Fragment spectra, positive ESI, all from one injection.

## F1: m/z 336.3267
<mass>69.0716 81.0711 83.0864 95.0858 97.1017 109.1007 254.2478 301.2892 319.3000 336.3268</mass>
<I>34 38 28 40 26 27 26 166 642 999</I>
<annotation>"" "" "C6H11+" "C7H11+" "" "C8H13+" "C16H32NO+" "C22H37+" "C22H39O+" "C22H42NO+ (precursor)"</annotation>
Interpretation: Composition C22H42NO+; not identified further. Estimated probability 0.99. Eluted at 233 s.

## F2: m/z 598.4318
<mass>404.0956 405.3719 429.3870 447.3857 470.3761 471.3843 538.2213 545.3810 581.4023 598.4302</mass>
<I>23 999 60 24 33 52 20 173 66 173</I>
<annotation>"" "C27H49O2+" "" "" "" "C31H51O3+" "" "C33H53O6+" "C33H57O8+" "C33H60NO8+ (precursor)"</annotation>
Interpretation: Ion C33H60NO8+, likely [M+NH4]+ of C33H56O8; structure open. Estimated probability 0.94. Eluted at 234 s.
Structure candidates for C33H56O8 [M+NH4]+, most likely first: CCCCCCCCCCCCCCCCCCCCCc1cc(O)cc(OC2OC(C(=O)O)C(O)C(O)C2O)c1 (in silico) (0.21) | something else (0.79)

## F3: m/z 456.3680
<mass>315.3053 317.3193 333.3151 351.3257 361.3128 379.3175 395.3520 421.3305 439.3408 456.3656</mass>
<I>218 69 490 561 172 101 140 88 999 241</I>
<annotation>"C23H39+" "C23H41+" "C23H41O+" "C23H43O2+" "" "" "C25H47O3+" "C26H45O4+" "C26H47O5+" "C26H50NO5+ (precursor)"</annotation>
Interpretation: Composition C26H50NO5+; not identified further. Estimated probability 0.99. Eluted at 240 s.

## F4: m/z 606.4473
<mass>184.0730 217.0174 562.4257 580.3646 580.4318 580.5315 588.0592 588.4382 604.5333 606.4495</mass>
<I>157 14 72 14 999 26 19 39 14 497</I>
<annotation>"" "" "C30H61NO6P+" "" "C30H63NO7P+" "" "" "" "" "C32H65NO7P+ (precursor)"</annotation>
Interpretation: Ion C32H65NO7P+, likely [M+H]+ of C32H64NO7P; structure open. Estimated probability 0.97. Eluted at 256 s.

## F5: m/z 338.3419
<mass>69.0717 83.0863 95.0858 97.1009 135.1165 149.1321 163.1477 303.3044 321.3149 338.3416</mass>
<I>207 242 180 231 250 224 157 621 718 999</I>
<annotation>"" "C6H11+" "C7H11+" "C7H13+" "C10H15+" "C11H17+" "C12H19+" "C22H39+" "C22H41O+" "C22H44NO+ (precursor)"</annotation>
Interpretation: FA 22:1 amide, C22H43NO, [M+H]+ (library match). Double-bond position and branching are not determined. Eluted at 267 s.

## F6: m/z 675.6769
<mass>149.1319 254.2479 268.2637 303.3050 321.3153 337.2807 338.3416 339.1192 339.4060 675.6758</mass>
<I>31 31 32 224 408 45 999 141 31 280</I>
<annotation>"" "" "" "C22H39+" "C22H41O+" "" "C22H44NO+" "" "" "C44H87N2O2+ (precursor)"</annotation>
Interpretation: Composition C44H87N2O2+; not identified further. Estimated probability 0.98. Eluted at 269 s.

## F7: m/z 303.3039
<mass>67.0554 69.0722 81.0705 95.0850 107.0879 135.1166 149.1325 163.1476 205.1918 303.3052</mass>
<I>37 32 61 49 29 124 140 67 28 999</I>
<annotation>"" "" "C6H9+" "C7H11+" "" "C10H15+" "C11H17+" "C12H19+" "" "C22H39+ (precursor)"</annotation>
Interpretation: Composition C22H39+; not identified further. May be an in-source fragment. Estimated probability 1.00. Eluted at 270 s.

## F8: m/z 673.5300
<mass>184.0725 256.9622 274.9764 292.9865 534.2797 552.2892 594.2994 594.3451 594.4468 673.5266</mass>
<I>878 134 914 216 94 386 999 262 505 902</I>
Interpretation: SM 32:2;O2, C37H73N2O6P, [M+H]+; sphingomyelin by its class-specific fragments. Eluted at 273 s.

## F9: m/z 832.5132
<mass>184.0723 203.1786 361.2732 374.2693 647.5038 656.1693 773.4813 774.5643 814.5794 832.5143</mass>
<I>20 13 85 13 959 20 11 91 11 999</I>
<annotation>"" "" "C23H37O3+" "" "" "" "" "" "" "C46H75NO10P+ (precursor)"</annotation>
Interpretation: phosphatidylserine; PS 40:8; C46H74NO10P; [M+H]+. Eluted at 295 s.

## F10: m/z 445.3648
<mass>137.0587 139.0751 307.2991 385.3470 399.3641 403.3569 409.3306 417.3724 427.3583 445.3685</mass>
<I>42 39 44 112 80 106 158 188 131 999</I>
<annotation>"" "C8H11O2+" "C21H39O+" "C27H45O+" "C28H47O+" "C27H47O2+" "" "C28H49O2+" "C29H47O2+" "C29H49O3+ (precursor)"</annotation>
Interpretation: Composition C29H49O3+; not identified further. Likely class: Prenol lipids. Estimated probability 0.97. Eluted at 297 s.
Structure candidates for C29H48O3 [M+H]+, most likely first: CC(=O)Oc1cc(C)c2c(c1)CCC(C)(CCCC(C)CCCC(C)CCCC(C)C)O2 (0.17) | CC(=CCC1=C(C)C(=O)C2(C)OC2(C)C1=O)CCCC(C)CCCC(C)CCCC(C)C (0.05) | Cc1c(C)c2c(c(C)c1O)CC(=O)C(C)(CCCC(C)CCCC(C)CCCC(C)C)O2 (0.03) | something else (0.75)

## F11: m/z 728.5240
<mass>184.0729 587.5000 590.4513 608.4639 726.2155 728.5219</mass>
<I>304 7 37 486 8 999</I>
<annotation>"" "" "C32H65NO6P+" "" "" "C40H75NO8P+ (precursor)"</annotation>
Interpretation: Fragments are those of a phosphatidylcholine. Mass fits PC 32:3, C40H74NO8P, as [M+H]+. Only the total of carbons and double bonds is known. Eluted at 312 s.

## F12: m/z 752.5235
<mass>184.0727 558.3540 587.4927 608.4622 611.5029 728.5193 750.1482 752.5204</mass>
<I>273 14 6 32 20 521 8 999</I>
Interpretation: PC 34:5, C42H74NO8P, [M+H]+; phosphatidylcholine by its class-specific fragments. Eluted at 312 s.

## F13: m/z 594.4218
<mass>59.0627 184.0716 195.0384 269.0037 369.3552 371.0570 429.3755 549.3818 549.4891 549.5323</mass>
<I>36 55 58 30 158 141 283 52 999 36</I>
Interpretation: Unassigned. Eluted at 317 s.

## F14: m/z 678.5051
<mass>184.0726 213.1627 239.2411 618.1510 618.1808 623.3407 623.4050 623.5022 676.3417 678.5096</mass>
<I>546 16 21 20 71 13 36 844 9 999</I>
<annotation>"" "" "" "" "" "" "" "C34H72O7P+" "" "C36H73NO8P+ (precursor)"</annotation>
Interpretation: Lipid: PC 28:0 (C36H72NO8P, [M+H]+). Eluted at 318 s.

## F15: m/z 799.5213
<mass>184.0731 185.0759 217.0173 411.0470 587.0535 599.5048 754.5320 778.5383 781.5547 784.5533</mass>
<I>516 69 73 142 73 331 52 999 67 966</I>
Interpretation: Unassigned. Eluted at 319 s.

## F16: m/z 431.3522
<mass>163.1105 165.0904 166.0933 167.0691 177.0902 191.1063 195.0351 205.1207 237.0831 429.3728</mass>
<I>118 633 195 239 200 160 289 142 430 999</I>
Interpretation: Unknown. Eluted at 326 s.

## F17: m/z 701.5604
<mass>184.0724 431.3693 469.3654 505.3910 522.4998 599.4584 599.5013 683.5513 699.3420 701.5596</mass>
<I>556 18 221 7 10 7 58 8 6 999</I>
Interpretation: Lipid: SM 34:2;O2 (C39H77N2O6P, [M+H]+). Sum composition; the individual chains are not resolved. Eluted at 327 s.

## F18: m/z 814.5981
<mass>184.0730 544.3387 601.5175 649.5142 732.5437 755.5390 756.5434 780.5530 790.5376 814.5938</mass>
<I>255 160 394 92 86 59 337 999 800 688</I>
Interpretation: No annotation. Eluted at 332 s.

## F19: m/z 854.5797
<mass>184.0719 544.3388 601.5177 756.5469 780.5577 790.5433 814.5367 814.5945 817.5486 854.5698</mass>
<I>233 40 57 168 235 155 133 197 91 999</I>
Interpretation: Not annotated. Eluted at 332 s.

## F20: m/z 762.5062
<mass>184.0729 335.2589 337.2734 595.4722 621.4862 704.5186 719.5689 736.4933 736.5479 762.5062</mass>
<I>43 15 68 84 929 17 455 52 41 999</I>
<annotation>"" "" "C21H37O3+" "" "" "" "" "C41H71NO8P+" "" "C43H73NO8P+ (precursor)"</annotation>
Interpretation: phosphatidylethanolamine; PE 38:7; C43H72NO8P; [M+H]+. Eluted at 336 s.

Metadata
Sample origin: Rattus norvegicus
Preparation in this study: Lipid extraction from supraspinatus muscle.
This injection: time: 30 days after surgery; health: rotator cuff tear; setting: left shoulder; material: supraspinatus muscle
Project: Metabolomics Workbench ST000666 - GNPS - Rat Rotator Cuff Lipidomics
